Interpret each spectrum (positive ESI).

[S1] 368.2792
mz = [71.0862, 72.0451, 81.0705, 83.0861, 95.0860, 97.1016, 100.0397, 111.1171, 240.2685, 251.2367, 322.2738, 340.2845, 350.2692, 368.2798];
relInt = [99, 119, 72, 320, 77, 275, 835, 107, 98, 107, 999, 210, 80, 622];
Ion formula C21H38NO4+; adduct and structure open. Eluted at 716 s.
Peak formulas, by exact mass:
- m/z 71.0862 C5H11+
- m/z 72.0451 C3H6NO+
- m/z 81.0705 C6H9+
- m/z 83.0861 C6H11+
- m/z 95.0860 C7H11+
- m/z 97.1016 C7H13+
- m/z 100.0397 C4H6NO2+
- m/z 111.1171 C8H15+
- m/z 240.2685 C16H34N+
- m/z 251.2367 C17H31O+
- m/z 322.2738 C20H36NO2+ (loss of CH2O2)
- m/z 340.2845 C20H38NO3+ (loss of CO)
- m/z 350.2692 C21H36NO3+ (loss of H2O)
- m/z 368.2798 C21H38NO4+ precursor

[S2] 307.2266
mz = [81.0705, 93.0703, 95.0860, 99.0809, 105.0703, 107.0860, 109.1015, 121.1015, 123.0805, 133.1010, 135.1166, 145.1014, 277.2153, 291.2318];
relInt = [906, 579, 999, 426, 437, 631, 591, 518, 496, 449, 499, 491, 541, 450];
Level 3: related to FA 18:4, with +CH2O (+30.0106 Da). So [M+H]+ of C19H30O3. The link is tentative. Eluted at 707 s.
Peak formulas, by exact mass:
- m/z 81.0705 C6H9+
- m/z 93.0703 C7H9+
- m/z 95.0860 C7H11+
- m/z 99.0809 C6H11O+
- m/z 105.0703 C8H9+
- m/z 107.0860 C8H11+
- m/z 109.1015 C8H13+
- m/z 121.1015 C9H13+
- m/z 123.0805 C8H11O+
- m/z 133.1010 C10H13+
- m/z 135.1166 C10H15+
- m/z 145.1014 C11H13+

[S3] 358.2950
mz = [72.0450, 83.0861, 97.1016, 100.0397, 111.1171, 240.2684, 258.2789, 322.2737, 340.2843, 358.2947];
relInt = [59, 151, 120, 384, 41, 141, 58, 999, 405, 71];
Ion formula C20H40NO4+; adduct and structure open. Class: Fatty Acyls. Eluted at 710 s.
Peak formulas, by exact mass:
- m/z 72.0450 C3H6NO+
- m/z 83.0861 C6H11+
- m/z 97.1016 C7H13+
- m/z 100.0397 C4H6NO2+
- m/z 111.1171 C8H15+
- m/z 240.2684 C16H34N+
- m/z 258.2789 C16H36NO+
- m/z 322.2737 C20H36NO2+ (loss of 2 H2O)
- m/z 340.2843 C20H38NO3+ (loss of H2O)
- m/z 358.2947 C20H40NO4+ precursor

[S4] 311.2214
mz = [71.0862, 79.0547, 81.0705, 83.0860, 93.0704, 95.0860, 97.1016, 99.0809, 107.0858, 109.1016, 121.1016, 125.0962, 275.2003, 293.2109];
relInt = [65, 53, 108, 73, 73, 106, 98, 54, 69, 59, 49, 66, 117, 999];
Ion formula C18H31O4+; adduct and structure open. Eluted at 713 s.
Peak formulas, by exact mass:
- m/z 71.0862 C5H11+
- m/z 79.0547 C6H7+
- m/z 81.0705 C6H9+
- m/z 83.0860 C6H11+
- m/z 93.0704 C7H9+
- m/z 95.0860 C7H11+
- m/z 97.1016 C7H13+
- m/z 99.0809 C6H11O+
- m/z 107.0858 C8H11+
- m/z 109.1016 C8H13+
- m/z 121.1016 C9H13+
- m/z 125.0962 C8H13O+
- m/z 275.2003 C18H27O2+ (loss of 2 H2O)
- m/z 293.2109 C18H29O3+ (loss of H2O)

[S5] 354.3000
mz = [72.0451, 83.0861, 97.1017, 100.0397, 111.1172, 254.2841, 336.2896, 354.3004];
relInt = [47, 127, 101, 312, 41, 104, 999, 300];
C21H40NO3+; most likely C21H39NO3 as [M+H]+. No structure assigned. Eluted at 728 s.
Possible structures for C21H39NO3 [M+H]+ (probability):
- CCCCCCCCC=CCCCCCCCNC(=O)CCC(=O)O (in silico), p=0.20
- none of these, p=0.80
Peak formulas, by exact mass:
- m/z 72.0451 C3H6NO+
- m/z 83.0861 C6H11+
- m/z 97.1017 C7H13+
- m/z 100.0397 C4H6NO2+
- m/z 111.1172 C8H15+
- m/z 254.2841 C17H36N+
- m/z 336.2896 C21H38NO2+ (loss of H2O)
- m/z 354.3004 C21H40NO3+ precursor

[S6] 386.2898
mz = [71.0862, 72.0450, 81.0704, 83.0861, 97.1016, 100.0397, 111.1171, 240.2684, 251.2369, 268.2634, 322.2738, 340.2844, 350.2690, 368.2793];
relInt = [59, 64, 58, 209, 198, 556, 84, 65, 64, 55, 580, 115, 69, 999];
C21H40NO5+; most likely C21H39NO5 as [M+H]+. No structure assigned. Eluted at 714 s.
Peak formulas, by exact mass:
- m/z 71.0862 C5H11+
- m/z 72.0450 C3H6NO+
- m/z 81.0704 C6H9+
- m/z 83.0861 C6H11+
- m/z 97.1016 C7H13+
- m/z 100.0397 C4H6NO2+
- m/z 111.1171 C8H15+
- m/z 240.2684 C16H34N+
- m/z 251.2369 C17H31O+
- m/z 268.2634 C17H34NO+
- m/z 322.2738 C20H36NO2+ (loss of CH2O2 + H2O)
- m/z 340.2844 C20H38NO3+ (loss of CH2O2)
- m/z 350.2690 C21H36NO3+ (loss of 2 H2O)
- m/z 368.2793 C21H38NO4+ (loss of H2O)

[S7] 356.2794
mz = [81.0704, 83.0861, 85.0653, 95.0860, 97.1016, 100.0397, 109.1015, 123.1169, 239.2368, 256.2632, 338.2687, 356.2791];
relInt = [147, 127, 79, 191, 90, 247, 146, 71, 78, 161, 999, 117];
C20H38NO4+; most likely C20H37NO4 as [M+H]+. No structure assigned. Class: Fatty Acyls. Eluted at 715 s.
Peak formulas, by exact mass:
- m/z 81.0704 C6H9+
- m/z 83.0861 C6H11+
- m/z 85.0653 C5H9O+
- m/z 95.0860 C7H11+
- m/z 97.1016 C7H13+
- m/z 100.0397 C4H6NO2+
- m/z 109.1015 C8H13+
- m/z 123.1169 C9H15+
- m/z 239.2368 C16H31O+
- m/z 256.2632 C16H34NO+
- m/z 338.2687 C20H36NO3+ (loss of H2O)
- m/z 356.2791 C20H38NO4+ precursor

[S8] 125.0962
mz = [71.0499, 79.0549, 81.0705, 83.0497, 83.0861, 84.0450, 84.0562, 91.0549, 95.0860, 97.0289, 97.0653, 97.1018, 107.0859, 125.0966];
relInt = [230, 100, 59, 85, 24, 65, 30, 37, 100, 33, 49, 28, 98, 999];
Ion formula C8H13O+; adduct and structure open. Eluted at 717 s.
Peak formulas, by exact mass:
- m/z 71.0499 C4H7O+ (loss of C4H6)
- m/z 79.0549 C6H7+ (loss of C2H6O)
- m/z 81.0705 C6H9+ (loss of C2H4O)
- m/z 83.0497 C5H7O+ (loss of C3H6)
- m/z 83.0861 C6H11+ (loss of C2H2O)
- m/z 91.0549 C7H7+ (loss of CH6O)
- m/z 95.0860 C7H11+ (loss of CH2O)
- m/z 97.0653 C6H9O+ (loss of C2H4)
- m/z 97.1018 C7H13+ (loss of CO)
- m/z 107.0859 C8H11+ (loss of H2O)
- m/z 125.0966 C8H13O+ precursor

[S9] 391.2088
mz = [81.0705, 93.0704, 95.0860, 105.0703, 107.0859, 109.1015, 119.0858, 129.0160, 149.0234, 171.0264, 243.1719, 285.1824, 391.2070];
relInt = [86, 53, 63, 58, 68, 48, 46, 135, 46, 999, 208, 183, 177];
C20H32NaO6+; most likely C20H32O6 as [M+Na]+. No structure assigned. Eluted at 702 s.
Peak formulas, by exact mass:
- m/z 81.0705 C6H9+
- m/z 93.0704 C7H9+
- m/z 95.0860 C7H11+
- m/z 105.0703 C8H9+
- m/z 107.0859 C8H11+
- m/z 109.1015 C8H13+
- m/z 119.0858 C9H11+
- m/z 129.0160 C3H6NaO4+
- m/z 149.0234 C8H5O3+
- m/z 171.0264 C5H8NaO5+
- m/z 243.1719 C15H24NaO+
- m/z 285.1824 C17H26NaO2+
- m/z 391.2070 C20H32NaO6+ precursor

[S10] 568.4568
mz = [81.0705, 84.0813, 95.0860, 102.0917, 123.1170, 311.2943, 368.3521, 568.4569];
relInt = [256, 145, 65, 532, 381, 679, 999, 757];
Ion formula C33H62NO6+; adduct and structure open. Eluted at 718 s.
Peak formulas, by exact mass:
- m/z 81.0705 C6H9+
- m/z 84.0813 C5H10N+
- m/z 95.0860 C7H11+
- m/z 102.0917 C5H12NO+
- m/z 123.1170 C9H15+
- m/z 311.2943 C20H39O2+
- m/z 368.3521 C23H46NO2+
- m/z 568.4569 C33H62NO6+ precursor

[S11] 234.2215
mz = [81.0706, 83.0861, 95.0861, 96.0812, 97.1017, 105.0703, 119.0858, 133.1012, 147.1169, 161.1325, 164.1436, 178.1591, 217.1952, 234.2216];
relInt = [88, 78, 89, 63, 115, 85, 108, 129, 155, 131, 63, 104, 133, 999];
C16H28N+; most likely C16H27N as [M+H]+. No structure assigned. Eluted at 718 s.
Possible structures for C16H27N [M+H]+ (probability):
- CCCCCC=CCC=CCCCCCC#N (in silico), p=0.19
- none of these, p=0.81
Peak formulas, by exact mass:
- m/z 81.0706 C6H9+
- m/z 83.0861 C6H11+
- m/z 95.0861 C7H11+
- m/z 96.0812 C6H10N+
- m/z 97.1017 C7H13+
- m/z 105.0703 C8H9+
- m/z 119.0858 C9H11+
- m/z 133.1012 C10H13+
- m/z 147.1169 C11H15+ (loss of C5H13N)
- m/z 161.1325 C12H17+ (loss of C4H11N)
- m/z 164.1436 C11H18N+ (loss of C5H10)
- m/z 178.1591 C12H20N+ (loss of C4H8)
- m/z 217.1952 C16H25+ (loss of NH3)
- m/z 234.2216 C16H28N+ precursor

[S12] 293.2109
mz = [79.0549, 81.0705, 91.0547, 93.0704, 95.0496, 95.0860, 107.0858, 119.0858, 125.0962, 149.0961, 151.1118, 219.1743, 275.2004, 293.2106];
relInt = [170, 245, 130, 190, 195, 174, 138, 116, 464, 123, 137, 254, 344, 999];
Ion formula C18H29O3+; adduct and structure open. Class: Fatty Acyls. Eluted at 721 s.
Peak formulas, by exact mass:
- m/z 79.0549 C6H7+
- m/z 81.0705 C6H9+
- m/z 91.0547 C7H7+
- m/z 93.0704 C7H9+
- m/z 95.0496 C6H7O+
- m/z 95.0860 C7H11+
- m/z 107.0858 C8H11+
- m/z 119.0858 C9H11+
- m/z 125.0962 C8H13O+
- m/z 149.0961 C10H13O+
- m/z 151.1118 C10H15O+
- m/z 219.1743 C15H23O+ (loss of C3H6O2)
- m/z 275.2004 C18H27O2+ (loss of H2O)
- m/z 293.2106 C18H29O3+ precursor

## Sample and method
Sample origin: Streptomyces clavuligerus
Strain: ATCC 27064
Title: Streptomyces clavuligerus Lab
Keywords: Specialized metabolites
